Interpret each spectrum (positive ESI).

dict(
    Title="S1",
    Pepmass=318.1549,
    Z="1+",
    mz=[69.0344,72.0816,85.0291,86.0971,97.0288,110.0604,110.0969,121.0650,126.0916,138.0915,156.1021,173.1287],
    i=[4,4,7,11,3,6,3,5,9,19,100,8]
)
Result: Likely formula C14H23NO7 ([M+H]+, ion C14H24NO7+). Collision energy 27.5.
Peak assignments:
156.1021 C8H14NO2+
138.0915 C8H12NO+
126.0916 C7H12NO+
121.0650 C8H9O+
110.0604 C6H8NO+
86.0971 C5H12N+
85.0291 C4H5O2+
72.0816 C4H10N+

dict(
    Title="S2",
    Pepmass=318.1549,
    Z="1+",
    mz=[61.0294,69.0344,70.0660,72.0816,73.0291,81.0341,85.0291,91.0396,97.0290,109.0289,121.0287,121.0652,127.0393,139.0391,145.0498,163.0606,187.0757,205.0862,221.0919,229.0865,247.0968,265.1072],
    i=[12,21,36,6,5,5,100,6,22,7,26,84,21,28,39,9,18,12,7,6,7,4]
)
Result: Composition C14H24NO7+; not identified further. Likely class: Organooxygen compounds. Collision energy 27.5.
Peak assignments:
265.1072 C14H17O5+ (2 H2O + NH3 lost)
247.0968 C14H15O4+ (H9NO3 lost)
229.0865 C14H13O3+ (H11NO4 lost)
205.0862 C12H13O3+
187.0757 C12H11O2+
163.0606 C6H11O5+
145.0498 C6H9O4+
139.0391 C7H7O3+
127.0393 C6H7O3+
121.0652 C8H9O+
121.0287 C7H5O2+
109.0289 C6H5O2+
97.0290 C5H5O2+
91.0396 C3H7O3+
85.0291 C4H5O2+
81.0341 C5H5O+
73.0291 C3H5O2+
69.0344 C4H5O+
61.0294 C2H5O2+

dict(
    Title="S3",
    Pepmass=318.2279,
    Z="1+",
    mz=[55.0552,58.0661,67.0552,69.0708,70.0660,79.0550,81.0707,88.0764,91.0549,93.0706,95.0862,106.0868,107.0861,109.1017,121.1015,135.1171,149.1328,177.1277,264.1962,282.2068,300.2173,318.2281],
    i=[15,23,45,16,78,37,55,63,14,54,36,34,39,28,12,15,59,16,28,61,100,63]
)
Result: Likely formula C16H31NO5 ([M+H]+, ion C16H32NO5+). Collision energy 27.5.
Peak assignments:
318.2281 C16H32NO5+ precursor
300.2173 C16H30NO4+ (H2O lost)
282.2068 C16H28NO3+ (2 H2O lost)
264.1962 C16H26NO2+ (3 H2O lost)
149.1328 C11H17+
135.1171 C10H15+
121.1015 C9H13+
109.1017 C8H13+
107.0861 C8H11+
106.0868 C4H12NO2+
95.0862 C7H11+
93.0706 C7H9+
91.0549 C7H7+
88.0764 C4H10NO+
81.0707 C6H9+
79.0550 C6H7+
70.0660 C4H8N+
69.0708 C5H9+
67.0552 C5H7+
58.0661 C3H8N+
55.0552 C4H7+

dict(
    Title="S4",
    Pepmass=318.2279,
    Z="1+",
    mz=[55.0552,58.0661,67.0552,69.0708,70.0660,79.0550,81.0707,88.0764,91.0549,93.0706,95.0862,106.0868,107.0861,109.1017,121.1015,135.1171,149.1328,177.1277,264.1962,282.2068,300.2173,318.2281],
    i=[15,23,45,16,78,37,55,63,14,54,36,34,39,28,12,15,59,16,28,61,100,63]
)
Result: Likely formula C16H31NO5 ([M+H]+, ion C16H32NO5+). Collision energy 27.5.
Peak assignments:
318.2281 C16H32NO5+ precursor
300.2173 C16H30NO4+ (H2O lost)
282.2068 C16H28NO3+ (2 H2O lost)
264.1962 C16H26NO2+ (3 H2O lost)
149.1328 C11H17+
135.1171 C10H15+
121.1015 C9H13+
109.1017 C8H13+
107.0861 C8H11+
106.0868 C4H12NO2+
95.0862 C7H11+
93.0706 C7H9+
91.0549 C7H7+
88.0764 C4H10NO+
81.0707 C6H9+
79.0550 C6H7+
70.0660 C4H8N+
69.0708 C5H9+
67.0552 C5H7+
58.0661 C3H8N+
55.0552 C4H7+

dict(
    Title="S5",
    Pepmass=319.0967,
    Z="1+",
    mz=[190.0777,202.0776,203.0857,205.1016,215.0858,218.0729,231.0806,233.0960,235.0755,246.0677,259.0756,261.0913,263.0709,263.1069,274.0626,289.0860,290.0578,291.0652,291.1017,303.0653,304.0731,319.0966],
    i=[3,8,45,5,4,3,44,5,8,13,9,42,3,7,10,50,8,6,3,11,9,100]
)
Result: Composition C20H15O4+; not identified further. Collision energy 27.5.
Peak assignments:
319.0966 C20H15O4+ precursor
304.0731 C19H12O4+•
303.0653 C19H11O4+ (CH4 lost)
291.1017 C19H15O3+ (CO lost)
291.0652 C18H11O4+ (C2H4 lost)
290.0578 C18H10O4+•
289.0860 C19H13O3+ (CH2O lost)
274.0626 C18H10O3+•
263.1069 C18H15O2+ (C2O2 lost)
263.0709 C17H11O3+ (C3H4O lost)
261.0913 C18H13O2+ (C2H2O2 lost)
259.0756 C18H11O2+ (C2H4O2 lost)
246.0677 C17H10O2+•
235.0755 C16H11O2+ (C4H4O2 lost)
233.0960 C17H13O+ (C3H2O3 lost)
231.0806 C17H11O+ (C3H4O3 lost)
215.0858 C17H11+
205.1016 C16H13+
203.0857 C16H11+
202.0776 C16H10+•

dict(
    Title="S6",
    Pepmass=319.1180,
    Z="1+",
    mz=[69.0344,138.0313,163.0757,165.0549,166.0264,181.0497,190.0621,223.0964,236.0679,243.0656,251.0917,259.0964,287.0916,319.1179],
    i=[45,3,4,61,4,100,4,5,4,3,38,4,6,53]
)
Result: Putatively Dechlorogriseofulvin (C17H18O6, [M+H]+): COC1=CC(=O)CC(C)C12Oc1cc(OC)cc(OC)c1C2=O. Belongs to Benzofurans. Collision energy 27.5.
Peak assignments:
319.1179 C17H19O6+ precursor
287.0916 C16H15O5+ (CH4O lost)
259.0964 C15H15O4+ (C2H4O2 lost)
251.0917 C13H15O5+ (C4H4O lost)
243.0656 C14H11O4+ (C3H8O2 lost)
223.0964 C12H15O4+ (C5H4O2 lost)
181.0497 C9H9O4+
165.0549 C9H9O3+
163.0757 C10H11O2+
69.0344 C4H5O+

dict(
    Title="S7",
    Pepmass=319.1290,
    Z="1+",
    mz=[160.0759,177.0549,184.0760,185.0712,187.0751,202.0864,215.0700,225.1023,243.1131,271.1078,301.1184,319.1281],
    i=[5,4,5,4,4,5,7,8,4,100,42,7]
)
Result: Likely formula C16H18N2O5 ([M+H]+, ion C16H19N2O5+). Collision energy 27.5.
Peak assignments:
319.1281 C16H19N2O5+ precursor
301.1184 C16H17N2O4+ (H2O lost)
271.1078 C15H15N2O3+ (CH4O2 lost)
225.1023 C14H13N2O+ (C2H6O4 lost)
215.0700 C13H11O3+
202.0864 C12H12NO2+
187.0751 C12H11O2+
184.0760 C12H10NO+
160.0759 C10H10NO+

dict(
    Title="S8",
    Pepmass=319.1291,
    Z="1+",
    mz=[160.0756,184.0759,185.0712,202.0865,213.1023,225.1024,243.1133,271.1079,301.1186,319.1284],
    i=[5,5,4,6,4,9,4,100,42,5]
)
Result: Likely formula C16H18N2O5 ([M+H]+, ion C16H19N2O5+). Collision energy 27.5.
Peak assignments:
319.1284 C16H19N2O5+ precursor
301.1186 C16H17N2O4+ (H2O lost)
271.1079 C15H15N2O3+ (CH4O2 lost)
225.1024 C14H13N2O+ (C2H6O4 lost)
213.1023 C13H13N2O+
202.0865 C12H12NO2+
185.0712 C11H9N2O+
184.0759 C12H10NO+
160.0756 C10H10NO+

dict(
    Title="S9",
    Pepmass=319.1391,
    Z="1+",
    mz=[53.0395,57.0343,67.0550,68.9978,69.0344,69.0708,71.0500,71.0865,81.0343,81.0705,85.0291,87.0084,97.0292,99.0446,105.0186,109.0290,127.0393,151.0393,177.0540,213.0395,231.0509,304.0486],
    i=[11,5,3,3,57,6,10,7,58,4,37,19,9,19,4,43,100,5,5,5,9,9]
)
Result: Composition C14H23O8+; not identified further. Collision energy 27.5.
Peak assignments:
231.0509 C9H11O7+ (C5H12O lost)
151.0393 C8H7O3+
127.0393 C6H7O3+
109.0290 C6H5O2+
99.0446 C5H7O2+
97.0292 C5H5O2+
87.0084 C3H3O3+
85.0291 C4H5O2+
81.0705 C6H9+
81.0343 C5H5O+
71.0865 C5H11+
71.0500 C4H7O+
69.0708 C5H9+
69.0344 C4H5O+
57.0343 C3H5O+
53.0395 C4H5+

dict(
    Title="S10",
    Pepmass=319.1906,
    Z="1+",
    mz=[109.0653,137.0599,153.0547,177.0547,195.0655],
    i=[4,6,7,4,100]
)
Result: Likely formula C19H26O4 ([M+H]+, ion C19H27O4+). Collision energy 27.5.
Peak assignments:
195.0655 C10H11O4+
153.0547 C8H9O3+
137.0599 C8H9O2+
109.0653 C7H9O+
Possible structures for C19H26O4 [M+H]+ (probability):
0.10 COc1cc(O)c(CC=C(C)CCC=C(C)C)c(O)c1C(C)=O
0.04 CCc1cc(O)c(CC=C(C)CCC=C(C)C)c(O)c1C(=O)O
0.86 not listed

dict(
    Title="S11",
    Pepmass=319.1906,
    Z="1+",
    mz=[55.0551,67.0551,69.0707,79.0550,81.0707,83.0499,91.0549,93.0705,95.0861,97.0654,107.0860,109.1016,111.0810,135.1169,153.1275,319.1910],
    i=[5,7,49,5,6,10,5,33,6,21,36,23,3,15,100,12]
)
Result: Likely formula C19H26O4 ([M+H]+, ion C19H27O4+). Collision energy 27.5.
Peak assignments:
319.1910 C19H27O4+ precursor
153.1275 C10H17O+
135.1169 C10H15+
109.1016 C8H13+
107.0860 C8H11+
97.0654 C6H9O+
95.0861 C7H11+
93.0705 C7H9+
91.0549 C7H7+
83.0499 C5H7O+
81.0707 C6H9+
79.0550 C6H7+
69.0707 C5H9+
67.0551 C5H7+
55.0551 C4H7+

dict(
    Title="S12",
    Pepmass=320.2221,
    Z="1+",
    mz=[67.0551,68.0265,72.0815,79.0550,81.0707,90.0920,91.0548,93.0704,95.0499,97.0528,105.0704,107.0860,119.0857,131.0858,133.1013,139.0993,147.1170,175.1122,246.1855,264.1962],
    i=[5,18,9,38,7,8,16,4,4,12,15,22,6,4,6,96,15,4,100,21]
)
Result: Likely formula C19H29NO3 ([M+H]+, ion C19H30NO3+). Collision energy 27.5.
Peak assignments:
264.1962 C16H26NO2+ (C3H4O lost)
246.1855 C16H24NO+ (C3H6O2 lost)
175.1122 C12H15O+
147.1170 C11H15+
133.1013 C10H13+
119.0857 C9H11+
107.0860 C8H11+
105.0704 C8H9+
93.0704 C7H9+
91.0548 C7H7+
90.0920 C4H12NO+
81.0707 C6H9+
79.0550 C6H7+
72.0815 C4H10N+
67.0551 C5H7+

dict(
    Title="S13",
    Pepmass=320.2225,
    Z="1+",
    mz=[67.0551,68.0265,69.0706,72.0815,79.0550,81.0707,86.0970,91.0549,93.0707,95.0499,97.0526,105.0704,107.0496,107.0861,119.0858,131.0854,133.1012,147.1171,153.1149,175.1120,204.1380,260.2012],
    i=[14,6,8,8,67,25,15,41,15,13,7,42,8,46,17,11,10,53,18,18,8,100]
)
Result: Composition C19H30NO3+; not identified further. Collision energy 27.5.
Peak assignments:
260.2012 C17H26NO+ (C2H4O2 lost)
204.1380 C13H18NO+
175.1120 C12H15O+
147.1171 C11H15+
133.1012 C10H13+
131.0854 C10H11+
119.0858 C9H11+
107.0861 C8H11+
107.0496 C7H7O+
105.0704 C8H9+
95.0499 C6H7O+
93.0707 C7H9+
91.0549 C7H7+
86.0970 C5H12N+
81.0707 C6H9+
79.0550 C6H7+
72.0815 C4H10N+
69.0706 C5H9+
67.0551 C5H7+

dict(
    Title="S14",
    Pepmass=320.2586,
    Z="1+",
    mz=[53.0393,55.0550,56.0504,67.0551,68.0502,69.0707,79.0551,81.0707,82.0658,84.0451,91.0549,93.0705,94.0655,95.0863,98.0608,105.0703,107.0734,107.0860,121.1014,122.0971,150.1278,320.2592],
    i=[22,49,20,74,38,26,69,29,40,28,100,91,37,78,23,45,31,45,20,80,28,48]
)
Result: Composition C20H34NO2+; not identified further. Collision energy 27.5.
Peak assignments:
320.2592 C20H34NO2+ precursor
150.1278 C10H16N+
122.0971 C8H12N+
121.1014 C9H13+
107.0860 C8H11+
107.0734 C7H9N+•
105.0703 C8H9+
98.0608 C5H8NO+
95.0863 C7H11+
94.0655 C6H8N+
93.0705 C7H9+
91.0549 C7H7+
84.0451 C4H6NO+
82.0658 C5H8N+
81.0707 C6H9+
79.0551 C6H7+
69.0707 C5H9+
68.0502 C4H6N+
67.0551 C5H7+
56.0504 C3H6N+
55.0550 C4H7+
53.0393 C4H5+

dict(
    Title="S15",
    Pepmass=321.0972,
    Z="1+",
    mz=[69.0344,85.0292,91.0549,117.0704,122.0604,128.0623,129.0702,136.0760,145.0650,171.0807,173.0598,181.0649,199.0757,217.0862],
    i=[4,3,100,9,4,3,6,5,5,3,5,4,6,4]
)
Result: Composition C16H17O7+; not identified further. Collision energy 27.5.
Peak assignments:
199.0757 C13H11O2+
173.0598 C11H9O2+
145.0650 C10H9O+
129.0702 C10H9+
117.0704 C9H9+
91.0549 C7H7+

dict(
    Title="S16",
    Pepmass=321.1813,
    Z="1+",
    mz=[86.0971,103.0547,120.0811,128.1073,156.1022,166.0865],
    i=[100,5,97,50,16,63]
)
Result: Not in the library, but it fragments like 2-pentanamido-3-phenylpropanoic acid (CCCCC(=O)NC(Cc1ccccc1)C(=O)O) offset by +71.0371 = +C3H5NO. Ion C17H25N2O4+, neutral C17H24N2O4. The formula is firmer than the structure. Collision energy 27.5.
Peak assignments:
166.0865 C9H12NO2+
156.1022 C8H14NO2+
128.1073 C7H14NO+
120.0811 C8H10N+
103.0547 C8H7+

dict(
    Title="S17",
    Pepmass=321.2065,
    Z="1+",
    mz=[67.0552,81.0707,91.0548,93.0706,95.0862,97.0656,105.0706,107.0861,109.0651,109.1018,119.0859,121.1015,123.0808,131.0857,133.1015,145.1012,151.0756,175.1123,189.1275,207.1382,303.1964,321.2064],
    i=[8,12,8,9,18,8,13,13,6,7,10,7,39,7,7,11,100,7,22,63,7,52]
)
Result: Composition C19H29O4+; not identified further. Collision energy 27.5.
Peak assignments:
321.2064 C19H29O4+ precursor
303.1964 C19H27O3+ (H2O lost)
207.1382 C13H19O2+
189.1275 C13H17O+
175.1123 C12H15O+
151.0756 C9H11O2+
145.1012 C11H13+
133.1015 C10H13+
131.0857 C10H11+
123.0808 C8H11O+
121.1015 C9H13+
119.0859 C9H11+
109.1018 C8H13+
109.0651 C7H9O+
107.0861 C8H11+
105.0706 C8H9+
97.0656 C6H9O+
95.0862 C7H11+
93.0706 C7H9+
91.0548 C7H7+
81.0707 C6H9+
67.0552 C5H7+

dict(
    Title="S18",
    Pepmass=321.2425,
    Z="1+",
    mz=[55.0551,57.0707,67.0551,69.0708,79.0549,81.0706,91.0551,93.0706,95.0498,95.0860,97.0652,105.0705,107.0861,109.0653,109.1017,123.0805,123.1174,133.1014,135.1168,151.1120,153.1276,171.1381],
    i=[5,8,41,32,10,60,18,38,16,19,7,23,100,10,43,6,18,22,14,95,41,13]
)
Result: Likely formula C20H32O3 ([M+H]+, ion C20H33O3+). Collision energy 27.5.
Peak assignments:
171.1381 C10H19O2+
153.1276 C10H17O+
151.1120 C10H15O+
135.1168 C10H15+
133.1014 C10H13+
123.1174 C9H15+
123.0805 C8H11O+
109.1017 C8H13+
109.0653 C7H9O+
107.0861 C8H11+
105.0705 C8H9+
97.0652 C6H9O+
95.0860 C7H11+
95.0498 C6H7O+
93.0706 C7H9+
91.0551 C7H7+
81.0706 C6H9+
79.0549 C6H7+
69.0708 C5H9+
67.0551 C5H7+
57.0707 C4H9+
55.0551 C4H7+

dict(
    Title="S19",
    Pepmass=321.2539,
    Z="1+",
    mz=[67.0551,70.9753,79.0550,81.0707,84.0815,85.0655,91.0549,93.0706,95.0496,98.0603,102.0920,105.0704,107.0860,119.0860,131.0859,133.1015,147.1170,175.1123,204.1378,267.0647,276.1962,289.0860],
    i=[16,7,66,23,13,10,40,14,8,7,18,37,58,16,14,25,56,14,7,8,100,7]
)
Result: Composition C19H33N2O2+; not identified further. Collision energy 27.5.
Peak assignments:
276.1962 C17H26NO2+ (C2H7N lost)
175.1123 C12H15O+
147.1170 C11H15+
133.1015 C10H13+
131.0859 C10H11+
119.0860 C9H11+
107.0860 C8H11+
105.0704 C8H9+
102.0920 C5H12NO+
98.0603 C5H8NO+
95.0496 C6H7O+
93.0706 C7H9+
91.0549 C7H7+
85.0655 C5H9O+
84.0815 C5H10N+
81.0707 C6H9+
79.0550 C6H7+
67.0551 C5H7+

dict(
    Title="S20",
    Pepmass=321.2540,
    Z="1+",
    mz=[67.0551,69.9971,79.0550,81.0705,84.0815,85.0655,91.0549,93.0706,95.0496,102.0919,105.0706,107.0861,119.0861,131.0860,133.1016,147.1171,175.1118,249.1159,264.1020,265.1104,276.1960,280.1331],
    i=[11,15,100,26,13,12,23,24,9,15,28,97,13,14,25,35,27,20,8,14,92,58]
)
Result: Composition C19H33N2O2+; not identified further. Collision energy 27.5.
Peak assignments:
276.1960 C17H26NO2+ (C2H7N lost)
175.1118 C12H15O+
147.1171 C11H15+
133.1016 C10H13+
131.0860 C10H11+
119.0861 C9H11+
107.0861 C8H11+
105.0706 C8H9+
102.0919 C5H12NO+
95.0496 C6H7O+
93.0706 C7H9+
91.0549 C7H7+
85.0655 C5H9O+
84.0815 C5H10N+
81.0705 C6H9+
79.0550 C6H7+
67.0551 C5H7+

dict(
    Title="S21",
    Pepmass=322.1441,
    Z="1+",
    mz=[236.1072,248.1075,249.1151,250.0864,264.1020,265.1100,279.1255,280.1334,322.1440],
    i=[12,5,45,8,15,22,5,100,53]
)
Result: Composition C20H20NO3+; not identified further. Collision energy 27.5.
Peak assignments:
322.1440 C20H20NO3+ precursor
280.1334 C18H18NO2+ (C2H2O lost)
265.1100 C17H15NO2+•
264.1020 C17H14NO2+ (C3H6O lost)
250.0864 C16H12NO2+ (C4H8O lost)
249.1151 C17H15NO+•
248.1075 C17H14NO+ (C3H6O2 lost)
236.1072 C16H14NO+ (C4H6O2 lost)

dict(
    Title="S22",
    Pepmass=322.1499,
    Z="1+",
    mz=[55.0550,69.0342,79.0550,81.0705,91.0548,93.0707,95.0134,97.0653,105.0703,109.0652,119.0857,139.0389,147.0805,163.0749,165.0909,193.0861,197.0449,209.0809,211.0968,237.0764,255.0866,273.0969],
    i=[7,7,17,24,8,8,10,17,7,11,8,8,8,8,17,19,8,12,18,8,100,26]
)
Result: Likely formula C13H20O8 ([M+NH4]+, ion C13H24NO8+). Collision energy 27.5.
Peak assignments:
273.0969 C12H17O7+ (CH7NO lost)
255.0866 C12H15O6+ (CH9NO2 lost)
237.0764 C12H13O5+ (CH11NO3 lost)
211.0968 C11H15O4+
209.0809 C11H13O4+
193.0861 C11H13O3+
165.0909 C10H13O2+
163.0749 C10H11O2+
147.0805 C10H11O+
139.0389 C7H7O3+
119.0857 C9H11+
109.0652 C7H9O+
105.0703 C8H9+
97.0653 C6H9O+
95.0134 C5H3O2+
93.0707 C7H9+
91.0548 C7H7+
81.0705 C6H9+
79.0550 C6H7+
69.0342 C4H5O+
55.0550 C4H7+

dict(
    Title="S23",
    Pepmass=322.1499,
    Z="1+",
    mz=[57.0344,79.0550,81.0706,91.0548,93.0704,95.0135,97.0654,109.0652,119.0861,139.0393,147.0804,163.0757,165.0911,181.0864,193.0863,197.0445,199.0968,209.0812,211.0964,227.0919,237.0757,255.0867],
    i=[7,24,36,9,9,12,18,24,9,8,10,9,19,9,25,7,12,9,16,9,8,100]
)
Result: Likely formula C13H20O8 ([M+NH4]+, ion C13H24NO8+). Collision energy 27.5.
Peak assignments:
255.0867 C12H15O6+ (CH9NO2 lost)
237.0757 C12H13O5+ (CH11NO3 lost)
227.0919 C11H15O5+ (C2H9NO3 lost)
211.0964 C11H15O4+
209.0812 C11H13O4+
199.0968 C10H15O4+
193.0863 C11H13O3+
181.0864 C10H13O3+
165.0911 C10H13O2+
163.0757 C10H11O2+
147.0804 C10H11O+
139.0393 C7H7O3+
119.0861 C9H11+
109.0652 C7H9O+
97.0654 C6H9O+
95.0135 C5H3O2+
93.0704 C7H9+
91.0548 C7H7+
81.0706 C6H9+
79.0550 C6H7+
57.0344 C3H5O+

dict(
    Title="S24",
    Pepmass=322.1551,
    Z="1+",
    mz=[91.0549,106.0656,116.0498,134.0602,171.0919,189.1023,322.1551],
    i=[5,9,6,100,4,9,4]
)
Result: Likely formula C19H19N3O2 ([M+H]+, ion C19H20N3O2+). Collision energy 27.5.
Peak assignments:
322.1551 C19H20N3O2+ precursor
189.1023 C11H13N2O+
134.0602 C8H8NO+
116.0498 C8H6N+
106.0656 C7H8N+
91.0549 C7H7+
Possible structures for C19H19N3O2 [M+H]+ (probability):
0.13 CNc1ccccc1C(=O)N1CCOC(c2cccc(C#N)c2)C1 (in silico)
0.87 not listed

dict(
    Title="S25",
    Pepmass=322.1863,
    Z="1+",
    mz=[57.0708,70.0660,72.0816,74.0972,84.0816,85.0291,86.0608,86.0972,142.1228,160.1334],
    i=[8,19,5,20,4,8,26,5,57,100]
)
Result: Likely formula C14H27NO7 ([M+H]+, ion C14H28NO7+). Likely class: Fatty Acyls. Collision energy 27.5.
Peak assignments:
160.1334 C8H18NO2+
142.1228 C8H16NO+
86.0972 C5H12N+
86.0608 C4H8NO+
85.0291 C4H5O2+
74.0972 C4H12N+
72.0816 C4H10N+
70.0660 C4H8N+
57.0708 C4H9+
Possible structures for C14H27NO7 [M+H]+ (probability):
0.14 CCCCNC(=O)CCCOC1OC(CO)C(O)C(O)C1O
0.07 CC(C)CNC(=O)CCCOC1OC(CO)C(O)C(O)C1O (in silico)
0.79 not listed

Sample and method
Organism listed for the study: Zanthoxylum armatum
Instrument: Q Exactive
Data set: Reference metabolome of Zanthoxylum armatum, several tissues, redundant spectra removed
